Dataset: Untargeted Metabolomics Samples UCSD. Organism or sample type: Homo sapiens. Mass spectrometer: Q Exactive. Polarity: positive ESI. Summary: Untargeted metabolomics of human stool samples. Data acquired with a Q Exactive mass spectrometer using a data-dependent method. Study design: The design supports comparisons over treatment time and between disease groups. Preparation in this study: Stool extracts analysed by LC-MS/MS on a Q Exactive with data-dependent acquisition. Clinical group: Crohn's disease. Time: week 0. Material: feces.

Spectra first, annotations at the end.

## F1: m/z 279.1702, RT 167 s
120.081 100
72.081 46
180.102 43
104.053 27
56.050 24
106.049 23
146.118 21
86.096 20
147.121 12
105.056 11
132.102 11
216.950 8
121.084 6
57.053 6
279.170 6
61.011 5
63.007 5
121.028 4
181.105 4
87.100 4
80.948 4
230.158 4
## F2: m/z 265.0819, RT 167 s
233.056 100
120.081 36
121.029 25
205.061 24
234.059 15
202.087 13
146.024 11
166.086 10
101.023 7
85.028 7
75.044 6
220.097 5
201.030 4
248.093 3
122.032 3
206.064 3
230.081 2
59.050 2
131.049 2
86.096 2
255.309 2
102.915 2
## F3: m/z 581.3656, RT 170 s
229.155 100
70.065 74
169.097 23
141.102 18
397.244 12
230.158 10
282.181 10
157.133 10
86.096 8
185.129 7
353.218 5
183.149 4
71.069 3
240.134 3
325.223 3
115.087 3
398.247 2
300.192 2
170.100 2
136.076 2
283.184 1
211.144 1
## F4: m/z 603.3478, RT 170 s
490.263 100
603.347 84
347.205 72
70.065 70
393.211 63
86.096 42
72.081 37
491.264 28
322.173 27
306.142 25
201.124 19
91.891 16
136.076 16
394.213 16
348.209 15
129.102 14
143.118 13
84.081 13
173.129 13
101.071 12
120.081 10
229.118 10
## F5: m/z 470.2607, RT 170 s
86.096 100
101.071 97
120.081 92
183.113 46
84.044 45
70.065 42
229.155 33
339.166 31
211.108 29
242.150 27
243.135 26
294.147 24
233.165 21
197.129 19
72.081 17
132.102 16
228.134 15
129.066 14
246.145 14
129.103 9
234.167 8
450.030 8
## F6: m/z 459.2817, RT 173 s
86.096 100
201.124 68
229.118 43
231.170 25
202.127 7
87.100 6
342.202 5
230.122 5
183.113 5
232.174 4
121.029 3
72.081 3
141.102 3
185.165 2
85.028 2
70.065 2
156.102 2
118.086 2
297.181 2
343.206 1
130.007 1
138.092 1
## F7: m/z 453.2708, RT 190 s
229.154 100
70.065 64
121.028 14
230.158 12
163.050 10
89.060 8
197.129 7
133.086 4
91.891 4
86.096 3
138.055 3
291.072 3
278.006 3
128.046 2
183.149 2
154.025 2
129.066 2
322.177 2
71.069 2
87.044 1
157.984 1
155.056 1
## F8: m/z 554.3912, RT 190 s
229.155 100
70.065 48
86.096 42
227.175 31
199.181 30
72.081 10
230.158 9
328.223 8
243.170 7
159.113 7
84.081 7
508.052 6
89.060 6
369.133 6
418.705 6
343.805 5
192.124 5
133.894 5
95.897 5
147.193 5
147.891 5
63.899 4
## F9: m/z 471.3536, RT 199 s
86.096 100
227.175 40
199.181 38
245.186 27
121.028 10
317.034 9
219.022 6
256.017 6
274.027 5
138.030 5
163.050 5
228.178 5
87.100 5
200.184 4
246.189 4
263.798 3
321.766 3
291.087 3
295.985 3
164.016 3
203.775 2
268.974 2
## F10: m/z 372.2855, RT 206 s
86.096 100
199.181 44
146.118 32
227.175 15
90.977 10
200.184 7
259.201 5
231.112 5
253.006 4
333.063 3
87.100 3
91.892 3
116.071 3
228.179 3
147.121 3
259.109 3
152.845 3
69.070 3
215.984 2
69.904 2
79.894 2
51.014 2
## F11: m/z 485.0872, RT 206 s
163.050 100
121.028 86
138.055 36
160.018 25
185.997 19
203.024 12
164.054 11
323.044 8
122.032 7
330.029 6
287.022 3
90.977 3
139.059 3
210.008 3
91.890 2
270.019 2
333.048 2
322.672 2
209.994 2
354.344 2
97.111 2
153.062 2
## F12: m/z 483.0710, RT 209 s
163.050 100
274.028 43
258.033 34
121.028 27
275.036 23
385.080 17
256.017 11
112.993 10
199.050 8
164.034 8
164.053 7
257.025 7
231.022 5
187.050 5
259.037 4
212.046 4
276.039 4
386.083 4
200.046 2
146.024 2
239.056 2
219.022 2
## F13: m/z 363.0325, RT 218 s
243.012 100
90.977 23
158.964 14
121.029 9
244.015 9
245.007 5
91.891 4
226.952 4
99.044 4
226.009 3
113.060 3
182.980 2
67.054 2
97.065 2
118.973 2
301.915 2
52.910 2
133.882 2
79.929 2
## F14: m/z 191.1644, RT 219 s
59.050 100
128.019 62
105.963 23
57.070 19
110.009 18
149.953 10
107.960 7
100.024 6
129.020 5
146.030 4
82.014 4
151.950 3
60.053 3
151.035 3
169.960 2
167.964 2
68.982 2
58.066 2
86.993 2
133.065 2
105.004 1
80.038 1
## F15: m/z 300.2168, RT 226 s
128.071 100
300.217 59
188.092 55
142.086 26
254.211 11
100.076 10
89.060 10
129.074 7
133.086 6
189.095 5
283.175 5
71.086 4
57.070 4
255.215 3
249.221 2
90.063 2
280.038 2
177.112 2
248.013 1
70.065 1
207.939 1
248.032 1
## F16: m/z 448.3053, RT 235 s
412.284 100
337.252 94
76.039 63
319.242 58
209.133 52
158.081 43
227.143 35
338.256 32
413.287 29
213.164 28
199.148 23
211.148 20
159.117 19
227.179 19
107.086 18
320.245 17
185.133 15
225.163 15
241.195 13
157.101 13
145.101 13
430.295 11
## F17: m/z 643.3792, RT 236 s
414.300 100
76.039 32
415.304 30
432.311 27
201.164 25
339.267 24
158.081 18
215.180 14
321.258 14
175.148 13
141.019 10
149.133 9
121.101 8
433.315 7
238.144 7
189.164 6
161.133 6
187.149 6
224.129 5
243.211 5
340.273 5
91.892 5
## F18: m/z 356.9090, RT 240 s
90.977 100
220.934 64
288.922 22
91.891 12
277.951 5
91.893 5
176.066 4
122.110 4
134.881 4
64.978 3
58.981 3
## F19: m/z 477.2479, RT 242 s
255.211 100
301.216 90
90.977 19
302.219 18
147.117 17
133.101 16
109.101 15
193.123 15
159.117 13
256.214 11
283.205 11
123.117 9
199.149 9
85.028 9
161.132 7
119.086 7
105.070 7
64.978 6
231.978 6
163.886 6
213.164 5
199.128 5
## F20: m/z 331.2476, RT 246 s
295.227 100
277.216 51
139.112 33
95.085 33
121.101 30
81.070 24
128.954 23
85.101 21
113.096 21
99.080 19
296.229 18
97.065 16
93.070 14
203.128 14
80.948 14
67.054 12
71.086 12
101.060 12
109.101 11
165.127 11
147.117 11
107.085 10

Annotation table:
F1 (279.1702): Ion C15H23N2O3+, likely [M+H]+ of C15H22N2O3; structure open. Likely class: Carboxylic acids and derivatives.
Candidates for C15H22N2O3 [M+H]+, with the chance of each: COC(=O)C(Cc1ccccc1)NC(=O)C(N)C(C)C, p=19%; none of these, p=81%
Peaks: 279.170: C15H23N2O3+ precursor; 180.102: C10H14NO2+ loss of C5H9NO; 146.118: C7H16NO2+ loss of C8H7NO; 132.102: C6H14NO2+ loss of C9H9NO; 121.028: C7H5O2+ loss of C8H18N2O; 120.081: C8H10N+ loss of C7H13NO3; 86.096: C5H12N+ loss of C10H11NO3; 72.081: C4H10N+; 63.007: CH3O3+; 56.050: C3H6N+
F2 (265.0819): Ion C12H13N2O5+, likely [M+H]+ of C12H12N2O5; structure open.
Peaks: 233.056: C11H9N2O4+ loss of CH4O; 205.061: C10H9N2O3+ loss of C2H4O2; 166.086: C9H12NO2+ loss of C3HNO3; 121.029: C7H5O2+ loss of C5H8N2O3; 120.081: C8H10N+ loss of C4H3NO5; 101.023: C4H5O3+ loss of C8H8N2O2; 85.028: C4H5O2+ loss of C8H8N2O3; 75.044: C3H7O2+ loss of C9H6N2O3
F3 (581.3656): Ion C28H49N6O7+, likely [M+H]+ of C28H48N6O7; structure open. Likely class: Polypeptides.
Peaks: 397.244: C19H33N4O5+ loss of C9H16N2O2; 353.218: C17H29N4O4+; 282.181: C14H24N3O3+; 229.155: C11H21N2O3+; 185.129: C9H17N2O2+; 183.149: C10H19N2O+; 169.097: C8H13N2O2+; 157.133: C8H17N2O+; 141.102: C7H13N2O+; 86.096: C5H12N+; 70.065: C4H8N+
F4 (603.3478): Ion C28H48N6NaO7+, likely [M+Na]+ of C28H48N6O7; structure open. Likely class: Polypeptides.
Peaks: 603.347: C28H48N6NaO7+ precursor; 490.263: C22H37N5NaO6+ loss of C6H11NO; 393.211: C17H30N4NaO5+; 306.142: C13H21N3NaO4+; 229.118: C10H17N2O4+; 201.124: C9H17N2O3+; 173.129: C8H17N2O2+; 143.118: C7H15N2O+; 136.076: C8H10NO+; 129.102: C6H13N2O+; 120.081: C8H10N+; 101.071: C4H9N2O+; 86.096: C5H12N+; 84.081: C5H10N+; 72.081: C4H10N+; 70.065: C4H8N+
F5 (470.2607): Ion C21H36N5O7+, likely [M+H]+ of C21H35N5O7; structure open. Likely class: Polypeptides.
Peaks: 339.166: C15H23N4O5+ loss of C6H13NO2; 294.147: C16H22O5+•; 246.145: C10H20N3O4+; 243.135: C11H19N2O4+; 242.150: C11H20N3O3+; 233.165: C14H21N2O+; 229.155: C11H21N2O3+; 228.134: C10H18N3O3+; 211.108: C10H15N2O3+; 197.129: C10H17N2O2+; 183.113: C9H15N2O2+; 132.102: C6H14NO2+; 129.103: C6H13N2O+; 129.066: C5H9N2O2+; 120.081: C8H10N+; 101.071: C4H9N2O+; 86.096: C5H12N+; 84.044: C4H6NO+; 72.081: C4H10N+; 70.065: C4H8N+
F6 (459.2817): Ion C21H39N4O7+, likely [M+H]+ of C21H38N4O7; structure open. Likely class: Polypeptides.
Candidates for C21H38N4O7 [M+H]+, with the chance of each: CC(C)CC(NC(=O)C(NC(=O)C(N)CCC(=O)O)C(C)C)C(=O)NC(C(=O)O)C(C)C (in silico), p=16%; none of these, p=84%
Peaks: 342.202: C16H28N3O5+ loss of C5H11NO2; 231.170: C11H23N2O3+; 229.118: C10H17N2O4+; 201.124: C9H17N2O3+; 183.113: C9H15N2O2+; 86.096: C5H12N+
F7 (453.2708): The ion is C22H37N4O6+.
Peaks: 229.154: C11H21N2O3+; 197.129: C10H17N2O2+; 163.050: C8H7N2O2+; 121.028: C7H5O2+; 70.065: C4H8N+
F8 (554.3912): Ion C28H52N5O6+, likely [M+H]+ of C28H51N5O6; structure open. Likely class: Polypeptides.
Peaks: 328.223: C16H30N3O4+; 243.170: C12H23N2O3+; 229.155: C11H21N2O3+; 227.175: C12H23N2O2+; 199.181: C11H23N2O+; 159.113: C7H15N2O2+; 86.096: C5H12N+; 84.081: C5H10N+; 72.081: C4H10N+; 70.065: C4H8N+
F9 (471.3536): Ion C24H47N4O5+, likely [M+H]+ of C24H46N4O5; structure open.
Peaks: 245.186: C12H25N2O3+; 227.175: C12H23N2O2+; 199.181: C11H23N2O+; 163.050: C8H7N2O2+; 138.030: C5H4N3O2+; 121.028: C7H5O2+; 86.096: C5H12N+
F10 (372.2855): Ion C19H38N3O4+, likely [M+H]+ of C19H37N3O4; structure open.
Peaks: 259.201: C13H27N2O3+ loss of C6H11NO; 227.175: C12H23N2O2+ loss of C7H15NO2; 199.181: C11H23N2O+ loss of C8H15NO3; 146.118: C7H16NO2+; 86.096: C5H12N+
F11 (485.0872): Unassigned.
F12 (483.0710): No confident match or formula.
F13 (363.0325): Unknown.
F14 (191.1644): Ion C10H23O3+, likely [M+H]+ of C10H22O3; structure open. Likely class: Organooxygen compounds.
Candidates for C10H22O3 [M+H]+, with the chance of each: 1-(1-butoxypropan-2-yloxy)propan-2-ol, CCCCOCC(C)OCC(C)O, p=27%; 2-(2-butoxypropoxy)propan-1-ol, CCCCOC(C)COC(C)CO, p=5%; 3-(3-butoxypropoxy)propan-1-ol, CCCCOCCCOCCCO (in silico), p=3%; 1-(2-butoxypropoxy)propan-2-ol, CCCCOC(C)COCC(C)O, p=3%; none of these, p=62%
Peaks: 59.050: C3H7O+ loss of C7H16O2; 57.070: C4H9+ loss of C6H14O3
F15 (300.2168): Ion C16H30NO4+, likely [M+H]+ of C16H29NO4; structure open. Likely class: Carboxylic acids and derivatives.
Candidates for C16H29NO4 [M+H]+, with the chance of each: 4-(2-ethylhexoxy)-4-oxo-2-pyrrolidin-1-ylbutanoic acid, CCCCC(CC)COC(=O)CC(C(=O)O)N1CCCC1, p=22%; CCCCC(CC)COC(=O)CCN1CCCC1C(=O)O (in silico), p=8%; none of these, p=70%
Peaks: 300.217: C16H30NO4+ precursor; 254.211: C15H28NO2+ loss of CH2O2; 188.092: C8H14NO4+ loss of C8H16; 142.086: C7H12NO2+ loss of C9H18O2; 128.071: C6H10NO2+ loss of C10H20O2; 100.076: C5H10NO+; 71.086: C5H11+; 57.070: C4H9+
F16 (448.3053): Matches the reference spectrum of glycocholic acid. Formula C26H43NO6, ion [M+H-H2O]+, structure CC(CCC(O)=NCC(=O)O)C1CCC2C3C(O)CC4CC(O)CCC4(C)C3CC(O)C12C. Belongs to Lipids and lipid-like molecules / Steroids and steroid derivatives.
Peaks: 430.295: C26H40NO4+ loss of H2O; 412.284: C26H38NO3+ loss of 2 H2O; 337.252: C24H33O+ loss of C2H9NO4; 319.242: C24H31+ loss of C2H11NO5; 241.195: C18H25+; 227.179: C17H23+; 227.143: C16H19O+; 225.163: C17H21+; 213.164: C16H21+; 211.148: C16H19+; 209.133: C16H17+; 199.148: C15H19+; 185.133: C14H17+; 159.117: C12H15+; 158.081: C7H12NO3+; 157.101: C12H13+; 145.101: C11H13+; 107.086: C8H11+; 76.039: C2H6NO2+
F17 (643.3792): Ion C32H55N2O11+, likely [M+NH4]+ of C32H51NO11; structure open. Likely class: Steroids and steroid derivatives.
Candidates for C32H51NO11 [M+NH4]+, with the chance of each: Glycochenodeoxycholic acid 3-glucuronide, CC(CCC(=O)NCC(=O)O)C1CCC2C3C(O)CC4CC(OC5OC(C(=O)O)C(O)C(O)C5O)CCC4(C)C3CCC12C, p=30%; none of these, p=70%
Peaks: 432.311: C26H42NO4+; 414.300: C26H40NO3+; 339.267: C24H35O+; 321.258: C24H33+; 243.211: C18H27+; 238.144: C13H20NO3+; 224.129: C12H18NO3+; 215.180: C16H23+; 201.164: C15H21+; 189.164: C14H21+; 187.149: C14H19+; 175.148: C13H19+; 161.133: C12H17+; 158.081: C7H12NO3+; 149.133: C11H17+; 141.019: C6H5O4+; 121.101: C9H13+; 76.039: C2H6NO2+
F18 (356.9090): Unassigned.
F19 (477.2479): The ion is C26H37O8+.
Peaks: 301.216: C20H29O2+ loss of C6H8O6; 283.205: C20H27O+ loss of C6H10O7; 255.211: C19H27+; 213.164: C16H21+; 199.149: C15H19+; 193.123: C12H17O2+; 161.132: C12H17+; 159.117: C12H15+; 147.117: C11H15+; 133.101: C10H13+; 123.117: C9H15+; 119.086: C9H11+; 109.101: C8H13+; 105.070: C8H9+; 85.028: C4H5O2+
F20 (331.2476): Ion C18H35O5+, likely [M+H]+ of C18H34O5; structure open.
Peaks: 295.227: C18H31O3+ loss of 2 H2O; 277.216: C18H29O2+ loss of 3 H2O; 203.128: C10H19O4+ loss of C8H16O; 165.127: C11H17O+ loss of C7H18O4; 147.117: C11H15+ loss of C7H20O5; 139.112: C9H15O+ loss of C9H20O4; 121.101: C9H13+; 113.096: C7H13O+; 109.101: C8H13+; 107.085: C8H11+; 101.060: C5H9O2+; 99.080: C6H11O+; 97.065: C6H9O+; 95.085: C7H11+; 93.070: C7H9+; 85.101: C6H13+; 81.070: C6H9+; 71.086: C5H11+; 67.054: C5H7+
